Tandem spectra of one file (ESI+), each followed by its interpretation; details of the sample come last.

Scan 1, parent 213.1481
moz: 81.0701 intensity: 100 label: C6H9+ (loss of C6H12O3)
moz: 93.0699 intensity: 65 label: C7H9+ (loss of C5H12O3)
moz: 149.1326 intensity: 52 label: C11H17+ (loss of CH2O2 + H2O)
moz: 107.0855 intensity: 37 label: C8H11+ (loss of C4H10O3)
moz: 79.0544 intensity: 31 label: C6H7+ (loss of C6H14O3)
moz: 95.0856 intensity: 29 label: C7H11+ (loss of C5H10O3)
moz: 135.1167 intensity: 29 label: C10H15+ (loss of C2H6O3)
moz: 133.1011 intensity: 27 label: C10H13+ (loss of C2H8O3)
moz: 159.1169 intensity: 26 label: C12H15+ (loss of 3 H2O)
moz: 83.0857 intensity: 23 label: C6H11+ (loss of C6H10O3)
Identity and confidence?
Ion formula C12H21O3+; adduct and structure open. It comes off at 208 s.

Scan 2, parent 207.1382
moz: 93.0700 intensity: 100 label: C7H9+ (loss of C6H10O2)
moz: 147.1169 intensity: 42 label: C11H15+ (loss of C2H4O2)
moz: 91.0543 intensity: 27 label: C7H7+ (loss of C6H12O2)
moz: 79.0545 intensity: 25 label: C6H7+ (loss of C7H12O2)
moz: 171.1169 intensity: 20 label: C13H15+ (loss of 2 H2O)
moz: 105.0698 intensity: 12 label: C8H9+ (loss of C5H10O2)
moz: 81.0700 intensity: 10 label: C6H9+ (loss of C7H10O2)
moz: 189.1273 intensity: 8 label: C13H17O+ (loss of H2O)
moz: 119.0856 intensity: 8 label: C9H11+ (loss of C4H8O2)
moz: 207.1384 intensity: 8 label: precursor
What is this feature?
Ion formula C13H19O2+; adduct and structure open. It comes off at 209 s.

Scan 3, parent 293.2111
moz: 275.2006 intensity: 100 label: C18H27O2+ (loss of H2O)
moz: 293.2107 intensity: 59 label: precursor
moz: 81.0712 intensity: 49
moz: 107.0868 intensity: 33
moz: 105.0712 intensity: 29
moz: 133.1012 intensity: 28 label: C10H13+ (loss of C8H16O3)
moz: 109.0648 intensity: 26 label: C7H9O+ (loss of C11H20O2)
moz: 119.0856 intensity: 25 label: C9H11+ (loss of C9H18O3)
moz: 95.0868 intensity: 24
moz: 147.1168 intensity: 23 label: C11H15+ (loss of C7H14O3)
Annotation?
Ion formula C18H29O3+; adduct and structure open. Class: Fatty Acyls. It comes off at 211 s.

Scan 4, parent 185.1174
moz: 121.1012 intensity: 100 label: C9H13+ (loss of CH2O2 + H2O)
moz: 84.9598 intensity: 76
moz: 185.1172 intensity: 58 label: precursor
moz: 93.0700 intensity: 57 label: C7H9+ (loss of C3H8O3)
moz: 107.0855 intensity: 45 label: C8H11+ (loss of C2H6O3)
moz: 139.1117 intensity: 40 label: C9H15O+ (loss of CH2O2)
moz: 149.0962 intensity: 38 label: C10H13O+ (loss of 2 H2O)
moz: 79.0545 intensity: 35 label: C6H7+ (loss of C4H10O3)
moz: 131.0855 intensity: 29 label: C10H11+ (loss of 3 H2O)
moz: 81.0700 intensity: 16 label: C6H9+ (loss of C4H8O3)
What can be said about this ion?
Ion formula C10H17O3+; adduct and structure open. It comes off at 211 s.

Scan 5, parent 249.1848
moz: 249.1849 intensity: 100 label: precursor
moz: 93.0699 intensity: 46 label: C7H9+ (loss of C9H16O2)
moz: 135.1168 intensity: 42 label: C10H15+ (loss of C6H10O2)
moz: 107.0855 intensity: 40 label: C8H11+ (loss of C8H14O2)
moz: 121.1012 intensity: 39 label: C9H13+ (loss of C7H12O2)
moz: 79.0544 intensity: 36 label: C6H7+ (loss of C10H18O2)
moz: 133.1012 intensity: 35 label: C10H13+ (loss of C6H12O2)
moz: 147.1169 intensity: 32 label: C11H15+ (loss of C5H10O2)
moz: 95.0855 intensity: 27 label: C7H11+ (loss of C9H14O2)
moz: 119.0855 intensity: 24 label: C9H11+ (loss of C7H14O2)
What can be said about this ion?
Ion formula C16H25O2+; adduct and structure open. It comes off at 211 s.

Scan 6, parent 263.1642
moz: 131.0855 intensity: 100 label: C10H11+ (loss of C6H12O3)
moz: 191.1066 intensity: 80 label: C12H15O2+ (loss of C4H8O)
moz: 173.0961 intensity: 52 label: C12H13O+ (loss of C4H10O2)
moz: 145.1012 intensity: 41 label: C11H13+ (loss of C5H10O3)
moz: 171.1169 intensity: 32 label: C13H15+ (loss of C3H8O3)
moz: 129.0699 intensity: 26 label: C10H9+ (loss of C6H14O3)
moz: 245.1537 intensity: 26 label: C16H21O2+ (loss of H2O)
moz: 189.1273 intensity: 25 label: C13H17O+ (loss of C3H6O2)
moz: 227.1431 intensity: 18 label: C16H19O+ (loss of 2 H2O)
moz: 91.0542 intensity: 17 label: C7H7+ (loss of C9H16O3)
Annotation?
Ion formula C16H23O3+; adduct and structure open. It comes off at 212 s.
Candidates for C16H24O4 [M+H-H2O]+, with the chance of each: 0.10 CCC(=O)C=CC1CCC(O)C1CC=CCCC(=O)O | 0.90 not listed

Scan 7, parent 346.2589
moz: 275.2005 intensity: 100 label: C18H27O2+ (loss of H9NO3)
moz: 81.0701 intensity: 74 label: C6H9+
moz: 121.1012 intensity: 73 label: C9H13+
moz: 293.2111 intensity: 69 label: C18H29O3+ (loss of 2 H2O + NH3)
moz: 147.1168 intensity: 67 label: C11H15+ (loss of C7H21NO5)
moz: 133.1011 intensity: 55 label: C10H13+
moz: 193.1222 intensity: 47
moz: 119.0855 intensity: 41 label: C9H11+
moz: 175.1117 intensity: 40 label: C12H15O+ (loss of C6H21NO4)
moz: 93.0699 intensity: 39 label: C7H9+
What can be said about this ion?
C18H36NO5+; most likely C18H32O5 as [M+NH4]+. No structure assigned. It comes off at 213 s.

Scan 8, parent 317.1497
moz: 229.1337 intensity: 100 label: C14H17N2O+ (loss of C3H4O3)
moz: 289.1547 intensity: 61 label: C16H21N2O3+ (loss of CO)
moz: 257.1285 intensity: 47 label: C15H17N2O2+ (loss of C2H4O2)
moz: 271.1442 intensity: 45 label: C16H19N2O2+ (loss of CH2O2)
moz: 299.1390 intensity: 38 label: C17H19N2O3+ (loss of H2O)
moz: 255.1494 intensity: 14 label: C16H19N2O+ (loss of CH2O3)
moz: 317.1495 intensity: 14 label: precursor
moz: 152.0708 intensity: 7 label: C8H10NO2+ (loss of C9H11NO2)
moz: 243.1495 intensity: 5 label: C15H19N2O+ (loss of C2H2O3)
moz: 134.0601 intensity: 3
What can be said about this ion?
C17H21N2O4+; most likely C17H20N2O4 as [M+H]+. No structure assigned. It comes off at 213 s.
Candidates for C17H20N2O4 [M+H]+, with the chance of each: 0.11 CCC1=C(C)C(=O)NC1=Cc1[nH]c(C=O)c(CCC(=O)O)c1C (in silico) | 0.05 CCC1=C(C)C(=Cc2[nH]c(C=O)c(CCC(=O)O)c2C)NC1=O (in silico) | 0.84 not listed

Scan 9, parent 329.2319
moz: 81.0701 intensity: 100 label: C6H9+
moz: 275.2010 intensity: 84 label: C18H27O2+ (loss of 3 H2O)
moz: 95.0857 intensity: 77 label: C7H11+
moz: 293.2110 intensity: 77 label: C18H29O3+ (loss of 2 H2O)
moz: 107.0857 intensity: 63 label: C8H11+
moz: 109.1013 intensity: 56 label: C8H13+
moz: 93.0700 intensity: 55 label: C7H9+
moz: 125.0962 intensity: 55 label: C8H13O+
moz: 133.1011 intensity: 44 label: C10H13+ (loss of C8H20O5)
moz: 79.0545 intensity: 42 label: C6H7+
What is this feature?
Ion formula C18H33O5+; adduct and structure open. It comes off at 214 s.

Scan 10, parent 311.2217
moz: 275.2007 intensity: 100 label: C18H27O2+ (loss of 2 H2O)
moz: 81.0701 intensity: 82 label: C6H9+
moz: 125.0962 intensity: 72 label: C8H13O+ (loss of C10H18O3)
moz: 107.0856 intensity: 70 label: C8H11+
moz: 189.1122 intensity: 65 label: C9H17O4+ (loss of C9H14)
moz: 293.2113 intensity: 58 label: C18H29O3+ (loss of H2O)
moz: 97.1013 intensity: 49 label: C7H13+
moz: 235.1695 intensity: 44 label: C15H23O2+ (loss of C3H8O2)
moz: 95.0856 intensity: 42 label: C7H11+
moz: 83.0857 intensity: 38 label: C6H11+
Which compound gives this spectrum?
Ion formula C18H31O4+; adduct and structure open. Class: Fatty Acyls. It comes off at 216 s.

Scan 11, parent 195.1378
moz: 81.0701 intensity: 100 label: C6H9+ (loss of C6H10O2)
moz: 93.0700 intensity: 67 label: C7H9+ (loss of C5H10O2)
moz: 133.1012 intensity: 41 label: C10H13+ (loss of C2H6O2)
moz: 135.1168 intensity: 41 label: C10H15+ (loss of C2H4O2)
moz: 107.0856 intensity: 38 label: C8H11+ (loss of C4H8O2)
moz: 79.0545 intensity: 35 label: C6H7+ (loss of C6H12O2)
moz: 95.0856 intensity: 35 label: C7H11+ (loss of C5H8O2)
moz: 149.1326 intensity: 34 label: C11H17+ (loss of CH2O2)
moz: 195.1381 intensity: 34 label: precursor
moz: 91.0543 intensity: 33 label: C7H7+ (loss of C5H12O2)
Which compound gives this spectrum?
Ion formula C12H19O2+; adduct and structure open. It comes off at 217 s.

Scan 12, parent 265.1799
moz: 175.1119 intensity: 100 label: C12H15O+ (loss of C4H10O2)
moz: 247.1694 intensity: 97 label: C16H23O2+ (loss of H2O)
moz: 157.1014 intensity: 89
moz: 133.1012 intensity: 71 label: C10H13+ (loss of C6H12O3)
moz: 107.0856 intensity: 57 label: C8H11+ (loss of C8H14O3)
moz: 229.1588 intensity: 57 label: C16H21O+ (loss of 2 H2O)
moz: 145.1013 intensity: 51 label: C11H13+ (loss of C5H12O3)
moz: 131.0856 intensity: 51 label: C10H11+ (loss of C6H14O3)
moz: 193.1223 intensity: 51 label: C12H17O2+ (loss of C4H8O)
moz: 147.1168 intensity: 42 label: C11H15+ (loss of C5H10O3)
Identity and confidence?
Ion formula C16H25O3+; adduct and structure open. It comes off at 217 s.

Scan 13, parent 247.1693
moz: 247.1695 intensity: 100 label: precursor
moz: 145.1011 intensity: 41 label: C11H13+ (loss of C5H10O2)
moz: 133.1013 intensity: 24 label: C10H13+ (loss of C6H10O2)
moz: 119.0856 intensity: 24 label: C9H11+ (loss of C7H12O2)
moz: 229.1591 intensity: 24 label: C16H21O+ (loss of H2O)
moz: 211.1481 intensity: 21 label: C16H19+ (loss of 2 H2O)
moz: 131.0855 intensity: 21 label: C10H11+ (loss of C6H12O2)
moz: 187.1481 intensity: 20 label: C14H19+ (loss of C2H4O2)
moz: 105.0700 intensity: 20 label: C8H9+ (loss of C8H14O2)
moz: 185.1323 intensity: 20 label: C14H17+ (loss of C2H6O2)
Which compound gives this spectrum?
Ion formula C16H23O2+; adduct and structure open. It comes off at 219 s.

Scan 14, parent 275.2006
moz: 275.2006 intensity: 100 label: precursor
moz: 133.1012 intensity: 36 label: C10H13+ (loss of C8H14O2)
moz: 105.0699 intensity: 29 label: C8H9+ (loss of C10H18O2)
moz: 119.0856 intensity: 24 label: C9H11+ (loss of C9H16O2)
moz: 91.0542 intensity: 19 label: C7H7+ (loss of C11H20O2)
moz: 147.1168 intensity: 18 label: C11H15+ (loss of C7H12O2)
moz: 81.0701 intensity: 17 label: C6H9+ (loss of C12H18O2)
moz: 107.0856 intensity: 12 label: C8H11+ (loss of C10H16O2)
moz: 145.1013 intensity: 12 label: C11H13+ (loss of C7H14O2)
moz: 131.0856 intensity: 12 label: C10H11+ (loss of C8H16O2)
Annotation?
Ion formula C18H27O2+; adduct and structure open. Class: Fatty Acyls. Possibly formed in the source. It comes off at 219 s.

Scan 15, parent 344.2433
moz: 291.1955 intensity: 100 label: C18H27O3+ (loss of 2 H2O + NH3)
moz: 125.0961 intensity: 92 label: C8H13O+
moz: 189.1122 intensity: 78 label: C9H17O4+ (loss of C9H17NO)
moz: 97.1013 intensity: 73 label: C7H13+
moz: 107.0856 intensity: 62 label: C8H11+
moz: 109.1013 intensity: 46 label: C8H13+
moz: 81.0701 intensity: 43 label: C6H9+
moz: 273.1849 intensity: 43 label: C18H25O2+ (loss of H9NO3)
moz: 79.0544 intensity: 41 label: C6H7+
moz: 93.0699 intensity: 36 label: C7H9+
Annotation?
C18H34NO5+; most likely C18H30O5 as [M+NH4]+. No structure assigned. It comes off at 219 s.

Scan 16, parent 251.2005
moz: 95.0856 intensity: 100 label: C7H11+ (loss of C9H16O2)
moz: 81.0701 intensity: 99 label: C6H9+ (loss of C10H18O2)
moz: 109.1013 intensity: 67 label: C8H13+ (loss of C8H14O2)
moz: 251.2036 intensity: 61 label: precursor
moz: 123.1170 intensity: 33 label: C9H15+ (loss of C7H12O2)
moz: 135.1165 intensity: 27 label: C10H15+ (loss of C6H12O2)
moz: 121.1012 intensity: 27 label: C9H13+ (loss of C7H14O2)
moz: 215.1791 intensity: 26 label: C16H23+ (loss of 2 H2O)
moz: 93.0701 intensity: 24 label: C7H9+ (loss of C9H18O2)
moz: 107.0857 intensity: 22 label: C8H11+ (loss of C8H16O2)
What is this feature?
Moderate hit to Sclareolide, CC1(C)CCCC2(C)C1CCC1(C)OC(=O)CC12; C16H26O2 as [M+H]+. The formula is firmer than the structure. It comes off at 219 s.

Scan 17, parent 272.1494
moz: 88.1122 intensity: 100 label: C5H14N+ (loss of C8H8O5)
moz: 150.1279 intensity: 75 label: C10H16N+ (loss of C3H6O5)
moz: 81.0337 intensity: 61 label: C5H5O+ (loss of C8H17NO4)
moz: 125.0234 intensity: 59 label: C6H5O3+ (loss of C7H17NO2)
moz: 194.1176 intensity: 51 label: C11H16NO2+ (loss of C2H6O3)
moz: 226.1439 intensity: 46 label: C12H20NO3+ (loss of CH2O2)
moz: 254.1388 intensity: 30 label: C13H20NO4+ (loss of H2O)
moz: 124.0395 intensity: 29 label: C6H6NO2+ (loss of C7H16O3)
moz: 185.0446 intensity: 19 label: C8H9O5+ (loss of C5H13N)
moz: 94.0652 intensity: 18 label: C6H8N+ (loss of C7H14O5)
What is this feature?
C13H22NO5+; most likely C13H21NO5 as [M+H]+. No structure assigned. It comes off at 220 s.

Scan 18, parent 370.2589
moz: 117.0699 intensity: 100 label: C9H9+
moz: 131.0855 intensity: 89 label: C10H11+
moz: 183.1168 intensity: 78 label: C14H15+ (loss of C6H21NO5)
moz: 91.0543 intensity: 76 label: C7H7+
moz: 201.1273 intensity: 65 label: C14H17O+ (loss of C6H19NO4)
moz: 157.1012 intensity: 64 label: C12H13+
moz: 145.1012 intensity: 64 label: C11H13+
moz: 133.1012 intensity: 59 label: C10H13+
moz: 169.1012 intensity: 51 label: C13H13+
moz: 129.0699 intensity: 50 label: C10H9+
Best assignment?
Ion formula C20H36NO5+; adduct and structure open. It comes off at 220 s.

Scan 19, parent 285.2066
moz: 249.1849 intensity: 100 label: C16H25O2+ (loss of 2 H2O)
moz: 107.0856 intensity: 50 label: C8H11+ (loss of C8H18O4)
moz: 135.1170 intensity: 47 label: C10H15+ (loss of C6H14O4)
moz: 95.0856 intensity: 47 label: C7H11+ (loss of C9H18O4)
moz: 109.1012 intensity: 47 label: C8H13+ (loss of C8H16O4)
moz: 231.1746 intensity: 45 label: C16H23O+ (loss of 3 H2O)
moz: 133.1012 intensity: 44 label: C10H13+ (loss of C6H16O4)
moz: 81.0701 intensity: 40 label: C6H9+
moz: 147.1166 intensity: 40 label: C11H15+ (loss of C5H14O4)
moz: 125.0961 intensity: 39 label: C8H13O+ (loss of C8H16O3)
Annotation?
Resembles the [M+H-H2O]+ spectrum of FA 18:2;O3 (m/z 311.2217); the precursor differs by -C2H2. That gives C16H29O4+. Treat the relationship as a lead only. It comes off at 222 s.

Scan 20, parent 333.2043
moz: 315.1931 intensity: 100 label: C18H28NaO3+ (loss of H2O)
moz: 333.2040 intensity: 74 label: precursor
moz: 279.2318 intensity: 37
moz: 95.0856 intensity: 25 label: C7H11+
moz: 81.0701 intensity: 22 label: C6H9+
moz: 123.1167 intensity: 11 label: C9H15+
moz: 109.1012 intensity: 10 label: C8H13+
moz: 113.0960 intensity: 10 label: C7H13O+
moz: 133.1012 intensity: 10 label: C10H13+
moz: 117.0702 intensity: 8 label: C9H9+
What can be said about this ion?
Ion formula C18H30NaO4+; adduct and structure open. Another ion of the same compound would help confirm this. It comes off at 222 s.

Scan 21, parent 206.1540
moz: 105.0700 intensity: 100 label: C8H9+ (loss of C5H11NO)
moz: 122.0965 intensity: 70 label: C8H12N+ (loss of C5H8O)
moz: 206.1539 intensity: 26 label: precursor
moz: 85.0648 intensity: 8 label: C5H9O+ (loss of C8H11N)
moz: 147.0803 intensity: 2
moz: 135.0372 intensity: 1
moz: 79.0543 intensity: 1
moz: 158.0643 intensity: 1
What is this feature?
C13H20NO+; most likely C13H19NO as [M+H]+. No structure assigned. Class: Fatty Acyls. It comes off at 224 s.
Candidates for C13H19NO [M+H]+, with the chance of each: 0.19 N-(2-phenylethyl)pentanamide, CCCCC(=O)NCCc1ccccc1 | 0.19 3-methyl-n-(2-phenylethyl)butanamide, CC(C)CC(=O)NCCc1ccccc1 | 0.03 2-Methylbutyric acid 2-phenylethylamide, CCC(C)C(=O)NCCc1ccccc1 | 0.59 not listed

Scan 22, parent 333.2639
moz: 279.2319 intensity: 100 label: C18H31O2+ (loss of 3 H2O)
moz: 81.0701 intensity: 54 label: C6H9+
moz: 95.0856 intensity: 46 label: C7H11+
moz: 109.1013 intensity: 26 label: C8H13+
moz: 123.1168 intensity: 20 label: C9H15+
moz: 315.1931 intensity: 18
moz: 261.2214 intensity: 17 label: C18H29O+ (loss of H8O4)
moz: 113.0962 intensity: 17 label: C7H13O+
moz: 121.1012 intensity: 14 label: C9H13+
moz: 137.1324 intensity: 13 label: C10H17+ (loss of C8H20O5)
Best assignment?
C18H37O5+; most likely C18H36O5 as [M+H]+. No structure assigned. Class: Fatty Acyls. It comes off at 225 s.
Candidates for C18H36O5 [M+H]+, with the chance of each: 0.05 CCCCCC(O)C(O)CC(O)CCCCCCCCC(=O)O (in silico) | 0.04 9,10,13-trihydroxystearic acid, CCCCCC(O)CCC(O)C(O)CCCCCCCC(=O)O | 0.03 9,12,13-trihydroxyoctadecanoic acid, CCCCCC(O)C(O)CCC(O)CCCCCCCC(=O)O (in silico) | 0.88 not listed

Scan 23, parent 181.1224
moz: 181.1224 intensity: 100 label: precursor
moz: 135.1169 intensity: 20 label: C10H15+ (loss of CH2O2)
moz: 163.1118 intensity: 17 label: C11H15O+ (loss of H2O)
moz: 140.0683 intensity: 13
moz: 107.0857 intensity: 10 label: C8H11+ (loss of C3H6O2)
moz: 121.1013 intensity: 7 label: C9H13+ (loss of C2H4O2)
moz: 95.0856 intensity: 5 label: C7H11+ (loss of C4H6O2)
moz: 145.1012 intensity: 4 label: C11H13+ (loss of 2 H2O)
moz: 139.0755 intensity: 4 label: C8H11O2+ (loss of C3H6)
moz: 93.0699 intensity: 3 label: C7H9+ (loss of C4H8O2)
Best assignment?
C11H16O2, seen as [M+H]+. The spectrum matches Dihydroactinidiolide, CC1(C)CCCC2(C)OC(=O)C=C12 (MSI level 2). It comes off at 225 s.

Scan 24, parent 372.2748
moz: 301.2162 intensity: 100 label: C20H29O2+ (loss of H9NO3)
moz: 221.1539 intensity: 82
moz: 81.0701 intensity: 55 label: C6H9+
moz: 93.0701 intensity: 55 label: C7H9+
moz: 95.0856 intensity: 53 label: C7H11+
moz: 107.0855 intensity: 50 label: C8H11+
moz: 119.0856 intensity: 46 label: C9H11+
moz: 131.0856 intensity: 45 label: C10H11+
moz: 185.1328 intensity: 44 label: C14H17+ (loss of C6H21NO5)
moz: 203.1435 intensity: 43 label: C14H19O+ (loss of C6H19NO4)
What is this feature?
C20H38NO5+; most likely C20H34O5 as [M+NH4]+. No structure assigned. It comes off at 226 s.
Candidates for C20H34O5 [M+NH4]+, with the chance of each: 0.08 alprostadil, CCCCCC(O)C=CC1C(O)CC(=O)C1CCCCCCC(=O)O | 0.07 Prostaglandin H1, CCCCCC(O)C=CC1C2CC(OO2)C1CCCCCCC(=O)O | 0.06 CCC(O)C=CC1C(O)CC(O)C1CC=CCCCCCCC(=O)O | 0.79 not listed

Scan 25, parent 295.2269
moz: 277.2163 intensity: 100 label: C18H29O2+ (loss of H2O)
moz: 111.0805 intensity: 67 label: C7H11O+ (loss of C11H20O2)
moz: 295.2269 intensity: 39 label: precursor
moz: 81.0701 intensity: 37 label: C6H9+
moz: 165.1276 intensity: 27 label: C11H17O+ (loss of C7H14O2)
moz: 93.0699 intensity: 26 label: C7H9+
moz: 95.0856 intensity: 25 label: C7H11+
moz: 133.1012 intensity: 24 label: C10H13+ (loss of C8H18O3)
moz: 83.0857 intensity: 22 label: C6H11+
moz: 147.1169 intensity: 22 label: C11H15+ (loss of C7H16O3)
Identity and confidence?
Ion formula C18H31O3+; adduct and structure open. It comes off at 227 s.

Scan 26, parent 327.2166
moz: 81.0337 intensity: 100 label: C5H5O+
moz: 123.0804 intensity: 34 label: C8H11O+
moz: 95.0492 intensity: 28 label: C6H7O+
moz: 291.1954 intensity: 28 label: C18H27O3+ (loss of 2 H2O)
moz: 121.1012 intensity: 16 label: C9H13+
moz: 167.1065 intensity: 15 label: C10H15O2+ (loss of C8H16O3)
moz: 135.0804 intensity: 14 label: C9H11O+ (loss of C9H20O4)
moz: 81.0701 intensity: 14 label: C6H9+
moz: 133.1014 intensity: 13 label: C10H13+ (loss of C8H18O5)
moz: 107.0855 intensity: 13 label: C8H11+
What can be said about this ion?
Tentative composition C18H31O5+. It comes off at 228 s.

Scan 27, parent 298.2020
moz: 105.0699 intensity: 100 label: C8H9+ (loss of C8H19NO4)
moz: 91.0543 intensity: 85 label: C7H7+
moz: 79.0545 intensity: 83 label: C6H7+
moz: 93.0700 intensity: 77 label: C7H9+
moz: 81.0701 intensity: 74 label: C6H9+
moz: 119.0856 intensity: 67 label: C9H11+ (loss of C7H17NO4)
moz: 95.0492 intensity: 53 label: C6H7O+
moz: 131.0856 intensity: 50 label: C10H11+ (loss of C6H17NO4)
moz: 129.0698 intensity: 43 label: C10H9+ (loss of C6H19NO4)
moz: 107.0855 intensity: 42 label: C8H11+ (loss of C8H17NO4)
Annotation?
Ion formula C16H28NO4+; adduct and structure open. It comes off at 230 s.

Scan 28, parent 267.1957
moz: 249.1851 intensity: 100 label: C16H25O2+ (loss of H2O)
moz: 135.1167 intensity: 93 label: C10H15+ (loss of C6H12O3)
moz: 133.1012 intensity: 78 label: C10H13+ (loss of C6H14O3)
moz: 83.0857 intensity: 69 label: C6H11+ (loss of C10H16O3)
moz: 137.0960 intensity: 52 label: C9H13O+ (loss of C7H14O2)
moz: 119.0855 intensity: 52 label: C9H11+ (loss of C7H16O3)
moz: 151.1118 intensity: 48 label: C10H15O+ (loss of C6H12O2)
moz: 107.0855 intensity: 42 label: C8H11+ (loss of C8H16O3)
moz: 267.1952 intensity: 42 label: precursor
moz: 93.0699 intensity: 41 label: C7H9+ (loss of C9H18O3)
Best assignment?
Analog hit: FA 18:2;O3 | [M+H-2H2O]+ | delta -26.0157 | -C2H2. That gives C16H27O3+. The scaffold is a hypothesis. It comes off at 231 s.

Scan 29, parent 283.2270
moz: 81.0700 intensity: 100 label: C6H9+
moz: 95.0855 intensity: 88 label: C7H11+ (loss of C10H20O3)
moz: 109.1013 intensity: 47 label: C8H13+ (loss of C9H18O3)
moz: 121.1009 intensity: 30 label: C9H13+ (loss of C8H18O3)
moz: 99.0804 intensity: 29 label: C6H11O+ (loss of C11H20O2)
moz: 107.0856 intensity: 28 label: C8H11+ (loss of C9H20O3)
moz: 265.2171 intensity: 24 label: C17H29O2+ (loss of H2O)
moz: 123.1168 intensity: 24 label: C9H15+ (loss of C8H16O3)
moz: 133.1011 intensity: 23 label: C10H13+ (loss of C7H18O3)
moz: 105.0699 intensity: 23 label: C8H9+ (loss of C9H22O3)
What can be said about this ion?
Ion formula C17H31O3+; adduct and structure open. It comes off at 232 s.

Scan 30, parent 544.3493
moz: 236.1493 intensity: 100 label: C10H22NO5+
moz: 512.3214 intensity: 86 label: C27H46NO8+ (loss of CH4O)
moz: 544.3483 intensity: 86 label: precursor
moz: 494.3102 intensity: 19 label: C27H44NO7+ (loss of CH6O2)
moz: 526.3388 intensity: 12 label: C28H48NO8+ (loss of H2O)
moz: 144.1022 intensity: 9 label: C7H14NO2+
moz: 137.0600 intensity: 7 label: C8H9O2+
moz: 488.0266 intensity: 5
moz: 333.4034 intensity: 4
What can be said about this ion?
Formula C28H49NO9 ([M+H]+), rings plus double bonds: 5. No structure assigned. It comes off at 233 s.

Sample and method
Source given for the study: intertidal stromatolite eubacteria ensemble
Mass spectrometer: Q Exactive
Study design: Stromatolite substrate cores from an intertidal barrage pool were sampled in triplicate at flagged sites over two days, with a few samples from a second site. The study profiles metabolites by depth in the core and by pool region, paired with water DOM samples.
Preparation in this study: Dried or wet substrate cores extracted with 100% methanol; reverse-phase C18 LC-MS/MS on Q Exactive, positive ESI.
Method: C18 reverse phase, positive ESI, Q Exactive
Core depth: bottom
Extract: methanol (100%)
Setting: Middle of pool
Time: day 2
Material: stromatolite substrate core
Project: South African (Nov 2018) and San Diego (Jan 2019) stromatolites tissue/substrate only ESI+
